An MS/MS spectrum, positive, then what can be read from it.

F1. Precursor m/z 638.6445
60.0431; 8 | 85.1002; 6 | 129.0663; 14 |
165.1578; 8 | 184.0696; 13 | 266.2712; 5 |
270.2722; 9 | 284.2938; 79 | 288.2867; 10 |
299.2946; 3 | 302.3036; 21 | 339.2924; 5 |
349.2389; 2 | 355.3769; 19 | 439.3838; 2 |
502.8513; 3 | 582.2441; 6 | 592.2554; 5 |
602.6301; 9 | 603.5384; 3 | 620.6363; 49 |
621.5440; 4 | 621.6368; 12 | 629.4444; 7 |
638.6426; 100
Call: Lipid Cer 41:0;O2 (C41H83NO3, [M+H]+); chains and positions are not fixed.
Peak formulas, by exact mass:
- 60.0431 C2H6NO+
- 85.1002 C6H13+
- 284.2938 C18H38NO+
- 302.3036 C18H40NO2+
- 620.6363 C41H82NO2+ (H2O lost)
- 638.6426 C41H84NO3+ (precursor)

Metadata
Organism or sample type: Homo sapiens
Instrument: 6545 Q-TOF LC/MS
Title: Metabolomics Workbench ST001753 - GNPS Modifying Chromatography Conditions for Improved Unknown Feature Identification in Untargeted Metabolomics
Tags: GNPS
